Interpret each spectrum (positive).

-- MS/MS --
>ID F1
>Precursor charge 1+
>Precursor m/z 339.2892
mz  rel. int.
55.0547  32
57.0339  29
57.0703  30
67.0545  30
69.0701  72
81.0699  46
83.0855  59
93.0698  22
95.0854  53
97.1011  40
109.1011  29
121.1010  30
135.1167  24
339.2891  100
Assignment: C21H39O3+; most likely C21H40O4 as [M+H-H2O]+. No structure assigned. Likely class: Glycerolipids. Confidence 0.98. Elutes at 463 s.
Peak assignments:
  55.0547 C4H7+
  57.0339 C3H5O+
  57.0703 C4H9+
  67.0545 C5H7+
  69.0701 C5H9+
  81.0699 C6H9+
  83.0855 C6H11+
  93.0698 C7H9+
  95.0854 C7H11+
  97.1011 C7H13+
  109.1011 C8H13+
  121.1010 C9H13+
  135.1167 C10H15+
  339.2891 C21H39O3+ (precursor)

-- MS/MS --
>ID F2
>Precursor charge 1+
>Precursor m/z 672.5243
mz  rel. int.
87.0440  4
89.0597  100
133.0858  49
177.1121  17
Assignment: C34H74NO11+; most likely C34H70O11 as [M+NH4]+. No structure assigned. Likely class: Organooxygen compounds. Confidence 0.91. Elutes at 457 s.
Peak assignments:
  87.0440 C4H7O2+
  89.0597 C4H9O2+
  133.0858 C6H13O3+
  177.1121 C8H17O4+
Candidates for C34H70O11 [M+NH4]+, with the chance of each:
  CCCCCCCCCCCCCCOCCOCCOCCOCCOCCOCCOCCOCCOCCOCCO, p=0.28
  CCCCCCCCCCCCC(C)OCCOCCOCCOCCOCCOCCOCCOCCOCCOCCO (in silico), p=0.05
  other, p=0.67

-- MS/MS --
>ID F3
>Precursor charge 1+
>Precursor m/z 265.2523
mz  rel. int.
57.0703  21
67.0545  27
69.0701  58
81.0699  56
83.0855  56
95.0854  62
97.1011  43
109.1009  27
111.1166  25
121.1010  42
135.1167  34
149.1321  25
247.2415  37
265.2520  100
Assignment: C18H34O2, seen as [M+H-H2O]+: FA 18:1. Double-bond position and branching are not determined. Class: fatty acid. Elutes at 512 s.
Peak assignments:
  57.0703 C4H9+
  67.0545 C5H7+
  69.0701 C5H9+
  81.0699 C6H9+
  83.0855 C6H11+
  95.0854 C7H11+
  97.1011 C7H13+
  109.1009 C8H13+
  111.1166 C8H15+
  121.1010 C9H13+
  135.1167 C10H15+
  149.1321 C11H17+
  247.2415 C18H31+ (loss of H2O)
  265.2520 C18H33O+ (precursor)

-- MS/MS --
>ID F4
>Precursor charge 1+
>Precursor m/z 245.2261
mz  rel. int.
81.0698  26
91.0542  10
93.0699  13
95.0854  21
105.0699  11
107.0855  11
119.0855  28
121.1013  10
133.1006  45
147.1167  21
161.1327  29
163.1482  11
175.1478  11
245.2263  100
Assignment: The ion is C18H29+. May be an in-source fragment. Confidence 1.00. Elutes at 512 s.
Peak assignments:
  81.0698 C6H9+
  91.0542 C7H7+
  93.0699 C7H9+
  95.0854 C7H11+
  105.0699 C8H9+
  107.0855 C8H11+
  119.0855 C9H11+
  121.1013 C9H13+
  133.1006 C10H13+
  147.1167 C11H15+ (loss of C7H14)
  161.1327 C12H17+ (loss of C6H12)
  163.1482 C12H19+ (loss of C6H10)
  175.1478 C13H19+ (loss of C5H10)
  245.2263 C18H29+ (precursor)

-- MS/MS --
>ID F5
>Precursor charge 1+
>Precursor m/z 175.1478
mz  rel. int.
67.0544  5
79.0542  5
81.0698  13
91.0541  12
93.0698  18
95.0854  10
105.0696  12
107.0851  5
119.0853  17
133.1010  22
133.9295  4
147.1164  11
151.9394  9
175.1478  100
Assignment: The ion is C13H19+. Confidence 1.00. Elutes at 437 s.
Peak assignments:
  67.0544 C5H7+
  79.0542 C6H7+ (loss of C7H12)
  81.0698 C6H9+ (loss of C7H10)
  91.0541 C7H7+ (loss of C6H12)
  93.0698 C7H9+ (loss of C6H10)
  95.0854 C7H11+ (loss of C6H8)
  105.0696 C8H9+ (loss of C5H10)
  107.0851 C8H11+ (loss of C5H8)
  119.0853 C9H11+ (loss of C4H8)
  133.1010 C10H13+ (loss of C3H6)
  147.1164 C11H15+ (loss of C2H4)
  175.1478 C13H19+ (precursor)

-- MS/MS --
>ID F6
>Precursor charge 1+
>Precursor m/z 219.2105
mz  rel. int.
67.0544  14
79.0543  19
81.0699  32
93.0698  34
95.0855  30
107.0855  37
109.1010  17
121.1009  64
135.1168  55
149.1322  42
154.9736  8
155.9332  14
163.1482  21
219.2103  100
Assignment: The ion is C16H27+. Confidence 1.00. Elutes at 464 s.
Peak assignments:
  67.0544 C5H7+
  79.0543 C6H7+
  81.0699 C6H9+
  93.0698 C7H9+
  95.0855 C7H11+
  107.0855 C8H11+
  109.1010 C8H13+
  121.1009 C9H13+ (loss of C7H14)
  135.1168 C10H15+ (loss of C6H12)
  149.1322 C11H17+ (loss of C5H10)
  163.1482 C12H19+ (loss of C4H8)
  219.2103 C16H27+ (precursor)

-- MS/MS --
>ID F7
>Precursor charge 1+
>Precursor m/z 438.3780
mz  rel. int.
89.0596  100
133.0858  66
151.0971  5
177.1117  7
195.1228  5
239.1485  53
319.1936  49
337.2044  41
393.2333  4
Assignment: C23H52NO6+; most likely C23H48O6 as [M+NH4]+. No structure assigned. Likely class: Organooxygen compounds. Confidence 0.97. Elutes at 442 s.
Peak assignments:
  151.0971 C6H15O4+
  195.1228 C8H19O5+
  239.1485 C10H23O6+
Candidates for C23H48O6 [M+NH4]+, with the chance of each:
  2-[2-[2-[2-(2-tridecoxyethoxy)ethoxy]ethoxy]ethoxy]ethanol, CCCCCCCCCCCCCOCCOCCOCCOCCOCCO, p=0.14
  CCCCCCCCCCCC(C)OCCOCCOCCOCCOCCO (in silico), p=0.09
  CCCCCCCC(CCCCC)OCCOCCOCCOCCOCCO, p=0.03
  other, p=0.74

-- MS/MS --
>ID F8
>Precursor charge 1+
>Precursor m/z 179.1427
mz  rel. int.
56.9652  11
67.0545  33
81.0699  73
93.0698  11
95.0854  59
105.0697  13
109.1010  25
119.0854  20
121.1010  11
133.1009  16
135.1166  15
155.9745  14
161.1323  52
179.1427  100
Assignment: The ion is C12H19O+. Confidence 1.00. Elutes at 471 s.
Peak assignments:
  67.0545 C5H7+
  81.0699 C6H9+ (loss of C6H10O)
  93.0698 C7H9+ (loss of C5H10O)
  95.0854 C7H11+ (loss of C5H8O)
  105.0697 C8H9+ (loss of C4H10O)
  109.1010 C8H13+ (loss of C4H6O)
  119.0854 C9H11+ (loss of C3H8O)
  121.1010 C9H13+ (loss of C3H6O)
  133.1009 C10H13+ (loss of C2H6O)
  135.1166 C10H15+ (loss of C2H4O)
  161.1323 C12H17+ (loss of H2O)
  179.1427 C12H19O+ (precursor)

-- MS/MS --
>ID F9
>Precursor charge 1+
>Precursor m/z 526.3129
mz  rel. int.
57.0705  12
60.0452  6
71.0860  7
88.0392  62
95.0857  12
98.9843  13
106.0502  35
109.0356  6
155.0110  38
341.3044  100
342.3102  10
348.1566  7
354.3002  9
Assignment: Lipid LPS 18:0 (C24H48NO9P, [M+H]+); chains and positions are not fixed. Confidence 0.90. Elutes at 459 s.
Peak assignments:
  57.0705 C4H9+
  60.0452 C2H6NO+
  71.0860 C5H11+
  88.0392 C3H6NO2+
  95.0857 C7H11+
  98.9843 H4O4P+
  106.0502 C3H8NO3+
  155.0110 C3H8O5P+
  341.3044 C21H41O3+
  354.3002 C21H40NO3+

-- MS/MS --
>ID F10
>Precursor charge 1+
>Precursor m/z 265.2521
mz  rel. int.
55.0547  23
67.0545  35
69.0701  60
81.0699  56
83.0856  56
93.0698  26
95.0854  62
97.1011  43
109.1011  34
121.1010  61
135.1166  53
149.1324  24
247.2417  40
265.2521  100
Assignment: The ion is C18H33O+. Likely class: Fatty Acyls. Confidence 1.00. Elutes at 463 s.
Peak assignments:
  55.0547 C4H7+
  67.0545 C5H7+
  69.0701 C5H9+
  81.0699 C6H9+
  83.0856 C6H11+
  93.0698 C7H9+
  95.0854 C7H11+
  97.1011 C7H13+
  109.1011 C8H13+
  121.1010 C9H13+
  135.1166 C10H15+
  149.1324 C11H17+
  247.2417 C18H31+ (loss of H2O)
  265.2521 C18H33O+ (precursor)

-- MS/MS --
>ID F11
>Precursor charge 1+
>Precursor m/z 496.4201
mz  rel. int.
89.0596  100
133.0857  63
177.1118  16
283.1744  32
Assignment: C26H58NO7+; most likely C26H54O7 as [M+NH4]+. No structure assigned. Likely class: Organooxygen compounds. Confidence 0.92. Elutes at 464 s.
Peak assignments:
  283.1744 C12H27O7+
Candidates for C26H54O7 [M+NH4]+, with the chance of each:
  3,6,9,12,15,18-Hexaoxadotriacontan-1-ol, CCCCCCCCCCCCCCOCCOCCOCCOCCOCCOCCO, p=0.30
  CCCCCCCCCCCCC(C)OCCOCCOCCOCCOCCOCCO (in silico), p=0.07
  other, p=0.63

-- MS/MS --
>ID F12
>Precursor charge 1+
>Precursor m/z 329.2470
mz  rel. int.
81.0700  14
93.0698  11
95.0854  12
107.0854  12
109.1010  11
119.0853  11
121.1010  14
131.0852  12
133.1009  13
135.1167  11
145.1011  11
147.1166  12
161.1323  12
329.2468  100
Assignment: The ion is C22H33O2+. Likely class: Fatty Acyls. Confidence 1.00. Elutes at 463 s.
Peak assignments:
  81.0700 C6H9+
  93.0698 C7H9+
  95.0854 C7H11+
  107.0854 C8H11+
  109.1010 C8H13+
  119.0853 C9H11+
  121.1010 C9H13+
  131.0852 C10H11+
  133.1009 C10H13+
  135.1167 C10H15+
  145.1011 C11H13+
  147.1166 C11H15+
  161.1323 C12H17+
  329.2468 C22H33O2+ (precursor)

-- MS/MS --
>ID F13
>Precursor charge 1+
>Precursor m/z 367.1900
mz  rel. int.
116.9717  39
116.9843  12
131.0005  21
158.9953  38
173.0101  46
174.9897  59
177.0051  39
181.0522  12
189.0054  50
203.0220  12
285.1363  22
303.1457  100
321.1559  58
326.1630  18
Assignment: Unassigned. Elutes at 450 s.

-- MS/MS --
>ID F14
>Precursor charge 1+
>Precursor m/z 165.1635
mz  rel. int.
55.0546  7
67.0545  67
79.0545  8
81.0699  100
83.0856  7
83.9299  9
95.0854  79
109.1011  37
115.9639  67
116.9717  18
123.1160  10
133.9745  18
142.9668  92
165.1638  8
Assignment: The ion is C12H21+. Confidence 0.93. Elutes at 442 s.
Peak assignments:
  55.0546 C4H7+
  67.0545 C5H7+ (loss of C7H14)
  79.0545 C6H7+ (loss of C6H14)
  81.0699 C6H9+ (loss of C6H12)
  83.0856 C6H11+ (loss of C6H10)
  95.0854 C7H11+ (loss of C5H10)
  109.1011 C8H13+ (loss of C4H8)
  123.1160 C9H15+ (loss of C3H6)
  165.1638 C12H21+ (precursor)

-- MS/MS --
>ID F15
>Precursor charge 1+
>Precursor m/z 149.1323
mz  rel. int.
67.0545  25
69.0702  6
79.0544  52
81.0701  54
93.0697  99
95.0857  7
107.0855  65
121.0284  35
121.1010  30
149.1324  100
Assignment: The ion is C11H17+. Confidence 1.00. Elutes at 439 s.
Peak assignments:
  67.0545 C5H7+ (loss of C6H10)
  69.0702 C5H9+ (loss of C6H8)
  79.0544 C6H7+ (loss of C5H10)
  81.0701 C6H9+ (loss of C5H8)
  93.0697 C7H9+ (loss of C4H8)
  95.0857 C7H11+ (loss of C4H6)
  107.0855 C8H11+ (loss of C3H6)
  121.1010 C9H13+ (loss of C2H4)
  149.1324 C11H17+ (precursor)

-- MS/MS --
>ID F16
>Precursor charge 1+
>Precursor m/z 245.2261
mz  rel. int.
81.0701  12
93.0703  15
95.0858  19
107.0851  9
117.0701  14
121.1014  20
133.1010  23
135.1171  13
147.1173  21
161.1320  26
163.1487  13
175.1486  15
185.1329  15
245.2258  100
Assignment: The ion is C18H29+. May be an in-source fragment. Confidence 1.00. Elutes at 462 s.
Peak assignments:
  81.0701 C6H9+
  93.0703 C7H9+
  95.0858 C7H11+
  107.0851 C8H11+
  117.0701 C9H9+
  121.1014 C9H13+
  133.1010 C10H13+
  135.1171 C10H15+
  147.1173 C11H15+ (loss of C7H14)
  161.1320 C12H17+ (loss of C6H12)
  163.1487 C12H19+ (loss of C6H10)
  175.1486 C13H19+ (loss of C5H10)
  245.2258 C18H29+ (precursor)

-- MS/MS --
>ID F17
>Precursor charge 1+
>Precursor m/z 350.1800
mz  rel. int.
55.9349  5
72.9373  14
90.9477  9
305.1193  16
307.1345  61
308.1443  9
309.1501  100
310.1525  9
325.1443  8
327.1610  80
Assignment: No annotation. Elutes at 457 s.

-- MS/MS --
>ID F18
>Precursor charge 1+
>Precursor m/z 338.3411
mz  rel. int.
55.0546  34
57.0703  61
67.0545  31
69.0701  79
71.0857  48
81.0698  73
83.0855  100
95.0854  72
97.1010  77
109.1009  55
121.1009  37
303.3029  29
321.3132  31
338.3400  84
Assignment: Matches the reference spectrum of FA 22:1 amide: C22H43NO, ion [M+H]+. Double-bond position and branching are not determined. (fatty acid amide). Elutes at 457 s.
Peak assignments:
  55.0546 C4H7+
  57.0703 C4H9+
  67.0545 C5H7+
  69.0701 C5H9+
  71.0857 C5H11+
  81.0698 C6H9+
  83.0855 C6H11+
  95.0854 C7H11+
  97.1010 C7H13+
  109.1009 C8H13+
  121.1009 C9H13+
  338.3400 C22H44NO+ (precursor)

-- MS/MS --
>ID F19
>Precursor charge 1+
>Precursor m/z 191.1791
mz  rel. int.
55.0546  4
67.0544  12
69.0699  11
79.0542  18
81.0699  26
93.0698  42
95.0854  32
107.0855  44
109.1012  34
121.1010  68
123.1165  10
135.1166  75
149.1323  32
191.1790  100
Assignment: The ion is C14H23+. Confidence 1.00. Elutes at 499 s.
Peak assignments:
  55.0546 C4H7+
  67.0544 C5H7+
  69.0699 C5H9+
  79.0542 C6H7+
  81.0699 C6H9+
  93.0698 C7H9+ (loss of C7H14)
  95.0854 C7H11+ (loss of C7H12)
  107.0855 C8H11+ (loss of C6H12)
  109.1012 C8H13+ (loss of C6H10)
  121.1010 C9H13+ (loss of C5H10)
  123.1165 C9H15+ (loss of C5H8)
  135.1166 C10H15+ (loss of C4H8)
  149.1323 C11H17+ (loss of C3H6)
  191.1790 C14H23+ (precursor)

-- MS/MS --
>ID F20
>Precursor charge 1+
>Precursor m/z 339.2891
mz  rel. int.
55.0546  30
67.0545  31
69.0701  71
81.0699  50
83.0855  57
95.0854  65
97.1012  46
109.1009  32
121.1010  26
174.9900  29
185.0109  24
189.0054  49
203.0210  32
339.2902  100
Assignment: The ion is C21H39O3+. Likely class: Glycerolipids. Confidence 1.00. Elutes at 494 s.
Peak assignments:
  55.0546 C4H7+
  67.0545 C5H7+
  69.0701 C5H9+
  81.0699 C6H9+
  83.0855 C6H11+
  95.0854 C7H11+
  97.1012 C7H13+
  109.1009 C8H13+
  121.1010 C9H13+
  339.2902 C21H39O3+ (precursor)

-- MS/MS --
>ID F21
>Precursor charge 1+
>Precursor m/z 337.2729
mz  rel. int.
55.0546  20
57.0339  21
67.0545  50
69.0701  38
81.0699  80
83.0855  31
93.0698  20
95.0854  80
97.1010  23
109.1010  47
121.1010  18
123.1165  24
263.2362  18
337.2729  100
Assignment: The ion is C21H37O3+. Confidence 1.00. Elutes at 441 s.
Peak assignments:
  55.0546 C4H7+
  57.0339 C3H5O+
  67.0545 C5H7+
  69.0701 C5H9+
  81.0699 C6H9+
  83.0855 C6H11+
  93.0698 C7H9+
  95.0854 C7H11+
  97.1010 C7H13+
  109.1010 C8H13+
  121.1010 C9H13+
  123.1165 C9H15+
  263.2362 C18H31O+ (loss of C3H6O2)
  337.2729 C21H37O3+ (precursor)

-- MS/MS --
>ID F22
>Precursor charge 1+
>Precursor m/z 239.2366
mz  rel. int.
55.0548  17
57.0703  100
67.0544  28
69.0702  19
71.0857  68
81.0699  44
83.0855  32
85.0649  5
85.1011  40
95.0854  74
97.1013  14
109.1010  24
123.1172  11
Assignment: The ion is C16H31O+. Likely class: Fatty Acyls. Confidence 1.00. Elutes at 455 s.
Peak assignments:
  55.0548 C4H7+
  57.0703 C4H9+
  67.0544 C5H7+
  69.0702 C5H9+
  71.0857 C5H11+
  81.0699 C6H9+
  83.0855 C6H11+
  85.0649 C5H9O+
  85.1011 C6H13+
  95.0854 C7H11+
  97.1013 C7H13+
  109.1010 C8H13+
  123.1172 C9H15+

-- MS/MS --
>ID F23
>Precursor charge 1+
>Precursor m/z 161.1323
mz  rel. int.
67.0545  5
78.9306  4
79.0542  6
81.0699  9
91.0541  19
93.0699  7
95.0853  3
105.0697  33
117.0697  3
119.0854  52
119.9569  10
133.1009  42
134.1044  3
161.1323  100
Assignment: The ion is C12H17+. Confidence 1.00. Elutes at 470 s.
Peak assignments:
  67.0545 C5H7+ (loss of C7H10)
  79.0542 C6H7+ (loss of C6H10)
  81.0699 C6H9+ (loss of C6H8)
  91.0541 C7H7+ (loss of C5H10)
  93.0699 C7H9+ (loss of C5H8)
  95.0853 C7H11+ (loss of C5H6)
  105.0697 C8H9+ (loss of C4H8)
  117.0697 C9H9+ (loss of C3H8)
  119.0854 C9H11+ (loss of C3H6)
  133.1009 C10H13+ (loss of C2H4)
  161.1323 C12H17+ (precursor)
Candidates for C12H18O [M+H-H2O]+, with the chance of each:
  CC1(C)C2CC=C(C3(O)CC3)C1C2, p=0.06
  2-ethenyl-6-ethylidenebicyclo[2.2.2]octan-2-ol, C=CC1(O)CC2CCC1C(=CC)C2, p=0.06
  other, p=0.88

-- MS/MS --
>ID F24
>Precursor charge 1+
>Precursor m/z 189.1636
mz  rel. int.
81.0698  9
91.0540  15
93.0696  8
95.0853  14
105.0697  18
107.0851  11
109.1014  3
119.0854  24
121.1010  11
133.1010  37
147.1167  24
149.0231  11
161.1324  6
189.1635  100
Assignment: The ion is C14H21+. Confidence 1.00. Elutes at 469 s.
Peak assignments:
  81.0698 C6H9+
  91.0540 C7H7+ (loss of C7H14)
  93.0696 C7H9+ (loss of C7H12)
  95.0853 C7H11+ (loss of C7H10)
  105.0697 C8H9+ (loss of C6H12)
  107.0851 C8H11+ (loss of C6H10)
  109.1014 C8H13+ (loss of C6H8)
  119.0854 C9H11+ (loss of C5H10)
  121.1010 C9H13+ (loss of C5H8)
  133.1010 C10H13+ (loss of C4H8)
  147.1167 C11H15+ (loss of C3H6)
  161.1324 C12H17+ (loss of C2H4)
  189.1635 C14H21+ (precursor)
Candidates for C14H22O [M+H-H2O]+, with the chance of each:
  C=C(C)C1CCC2(C)CCC(O)C=C2C1, p=0.09
  CC1(O)CCC2C=CCC3C(C21)C3(C)C (in silico), p=0.03
  CC1=CC2(C=CC(C)O2)C(C(C)C)CC1, p=0.03
  other, p=0.85

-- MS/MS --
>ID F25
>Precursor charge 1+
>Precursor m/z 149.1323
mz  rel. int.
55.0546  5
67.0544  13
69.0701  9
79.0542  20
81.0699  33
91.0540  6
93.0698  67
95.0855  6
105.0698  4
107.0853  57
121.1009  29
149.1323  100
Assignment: The ion is C11H17+. Confidence 1.00. Elutes at 471 s.
Peak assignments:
  55.0546 C4H7+ (loss of C7H10)
  67.0544 C5H7+ (loss of C6H10)
  69.0701 C5H9+ (loss of C6H8)
  79.0542 C6H7+ (loss of C5H10)
  81.0699 C6H9+ (loss of C5H8)
  91.0540 C7H7+ (loss of C4H10)
  93.0698 C7H9+ (loss of C4H8)
  95.0855 C7H11+ (loss of C4H6)
  105.0698 C8H9+ (loss of C3H8)
  107.0853 C8H11+ (loss of C3H6)
  121.1009 C9H13+ (loss of C2H4)
  149.1323 C11H17+ (precursor)

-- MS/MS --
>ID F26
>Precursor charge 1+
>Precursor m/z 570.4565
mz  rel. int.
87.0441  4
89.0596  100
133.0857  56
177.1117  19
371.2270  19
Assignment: C29H64NO9+; most likely C29H60O9 as [M+NH4]+. No structure assigned. Likely class: Organooxygen compounds. Confidence 0.96. Elutes at 439 s.
Peak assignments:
  87.0441 C4H7O2+
  89.0596 C4H9O2+
  133.0857 C6H13O3+
  177.1117 C8H17O4+
  371.2270 C16H35O9+
Candidates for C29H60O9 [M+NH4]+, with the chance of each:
  CCCCCCCCCCCC(C)OCCOCCOCCOCCOCCOCCOCCOCCO, p=0.26
  CCCCCCCCCCCCCOCCOCCOCCOCCOCCOCCOCCOCCO, p=0.14
  CCCCCCCCCCC(CC)OCCOCCOCCOCCOCCOCCOCCOCCO (in silico), p=0.04
  CCCCCCC(CCCCCC)OCCOCCOCCOCCOCCOCCOCCOCCO (in silico), p=0.03
  other, p=0.53

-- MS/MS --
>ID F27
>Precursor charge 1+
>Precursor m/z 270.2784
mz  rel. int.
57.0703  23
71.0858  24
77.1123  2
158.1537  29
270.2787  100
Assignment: C17H36NO+; most likely C17H35NO as [M+H]+. No structure assigned. Confidence 0.97. Elutes at 469 s.
Peak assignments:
  57.0703 C4H9+
  71.0858 C5H11+
  158.1537 C9H20NO+
  270.2787 C17H36NO+ (precursor)
Candidates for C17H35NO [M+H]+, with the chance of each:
  N,N-bis(2-ethylhexyl)formamide, CCCCC(CC)CN(C=O)CC(CC)CCCC, p=0.28
  N,N-dioctylformamide, CCCCCCCCN(C=O)CCCCCCCC, p=0.06
  N-octylnonanamide, CCCCCCCCNC(=O)CCCCCCCC, p=0.04
  other, p=0.62

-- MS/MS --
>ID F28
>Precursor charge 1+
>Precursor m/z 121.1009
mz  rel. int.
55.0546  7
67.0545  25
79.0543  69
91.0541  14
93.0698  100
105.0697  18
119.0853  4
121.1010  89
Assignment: The ion is C9H13+. Confidence 1.00. Elutes at 472 s.
Peak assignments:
  55.0546 C4H7+ (loss of C5H6)
  67.0545 C5H7+ (loss of C4H6)
  79.0543 C6H7+ (loss of C3H6)
  91.0541 C7H7+ (loss of C2H6)
  93.0698 C7H9+ (loss of C2H4)
  105.0697 C8H9+ (loss of CH4)
  121.1010 C9H13+ (precursor)

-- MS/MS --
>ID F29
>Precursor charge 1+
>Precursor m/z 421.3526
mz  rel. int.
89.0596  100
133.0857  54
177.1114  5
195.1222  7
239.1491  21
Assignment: C23H49O6+; most likely C23H48O6 as [M+H]+. No structure assigned. Likely class: Organooxygen compounds. Confidence 0.99. Elutes at 442 s.
Peak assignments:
  195.1222 C8H19O5+
  239.1491 C10H23O6+
Candidates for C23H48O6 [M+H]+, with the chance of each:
  2-[2-[2-[2-(2-tridecoxyethoxy)ethoxy]ethoxy]ethoxy]ethanol, CCCCCCCCCCCCCOCCOCCOCCOCCOCCO, p=0.16
  CCCCCCCCCCCC(C)OCCOCCOCCOCCOCCO (in silico), p=0.08
  other, p=0.76

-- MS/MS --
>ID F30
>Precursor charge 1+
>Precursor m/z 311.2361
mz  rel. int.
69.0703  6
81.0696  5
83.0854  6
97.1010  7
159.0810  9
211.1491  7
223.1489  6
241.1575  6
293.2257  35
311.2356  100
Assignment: The ion is C22H31O+. Confidence 0.94. Elutes at 513 s.
Peak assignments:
  69.0703 C5H9+
  81.0696 C6H9+
  83.0854 C6H11+
  97.1010 C7H13+
  159.0810 C11H11O+
  241.1575 C17H21O+ (loss of C5H10)
  293.2257 C22H29+ (loss of H2O)
  311.2356 C22H31O+ (precursor)

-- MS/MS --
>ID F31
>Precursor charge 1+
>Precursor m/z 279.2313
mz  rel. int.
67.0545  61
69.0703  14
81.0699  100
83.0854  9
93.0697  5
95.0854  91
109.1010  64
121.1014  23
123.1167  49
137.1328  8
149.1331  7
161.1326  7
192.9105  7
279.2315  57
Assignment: The ion is C18H31O2+. Likely class: Fatty Acyls. Confidence 1.00. Elutes at 486 s.
Peak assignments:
  67.0545 C5H7+
  69.0703 C5H9+
  81.0699 C6H9+
  83.0854 C6H11+
  93.0697 C7H9+
  95.0854 C7H11+
  109.1010 C8H13+
  121.1014 C9H13+
  123.1167 C9H15+
  137.1328 C10H17+
  149.1331 C11H17+
  161.1326 C12H17+
  279.2315 C18H31O2+ (precursor)

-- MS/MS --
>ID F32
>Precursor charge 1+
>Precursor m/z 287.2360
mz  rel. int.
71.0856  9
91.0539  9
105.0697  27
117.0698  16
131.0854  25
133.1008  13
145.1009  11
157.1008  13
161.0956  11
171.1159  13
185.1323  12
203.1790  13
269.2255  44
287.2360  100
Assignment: The ion is C20H31O+. Confidence 1.00. Elutes at 437 s.
Peak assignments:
  71.0856 C5H11+
  91.0539 C7H7+
  105.0697 C8H9+
  117.0698 C9H9+
  131.0854 C10H11+
  133.1008 C10H13+
  145.1009 C11H13+
  157.1008 C12H13+
  161.0956 C11H13O+
  171.1159 C13H15+
  185.1323 C14H17+
  203.1790 C15H23+ (loss of C5H8O)
  269.2255 C20H29+ (loss of H2O)
  287.2360 C20H31O+ (precursor)

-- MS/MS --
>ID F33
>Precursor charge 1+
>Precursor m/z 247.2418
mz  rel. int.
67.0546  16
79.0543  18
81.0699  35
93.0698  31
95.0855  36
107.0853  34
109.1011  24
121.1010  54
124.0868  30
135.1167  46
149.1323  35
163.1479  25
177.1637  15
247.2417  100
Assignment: The ion is C18H31+. Confidence 1.00. Elutes at 493 s.
Peak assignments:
  67.0546 C5H7+
  79.0543 C6H7+
  81.0699 C6H9+
  93.0698 C7H9+
  95.0855 C7H11+
  107.0853 C8H11+
  109.1011 C8H13+
  121.1010 C9H13+
  135.1167 C10H15+
  149.1323 C11H17+ (loss of C7H14)
  163.1479 C12H19+ (loss of C6H12)
  177.1637 C13H21+ (loss of C5H10)
  247.2417 C18H31+ (precursor)

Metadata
Organism or sample type: Mus musculus
Instrument: Q Exactive
Study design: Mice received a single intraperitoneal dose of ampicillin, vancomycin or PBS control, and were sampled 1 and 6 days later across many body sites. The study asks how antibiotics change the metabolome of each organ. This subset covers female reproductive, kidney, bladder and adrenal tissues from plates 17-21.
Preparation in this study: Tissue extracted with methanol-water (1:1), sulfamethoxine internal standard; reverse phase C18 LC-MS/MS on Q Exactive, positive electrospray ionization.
Sex: female
Material: kidney
Extract: methanol-water (1:1)
Method: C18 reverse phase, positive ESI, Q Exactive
Title: ABX 3D Mouse Plates 17-21
Repository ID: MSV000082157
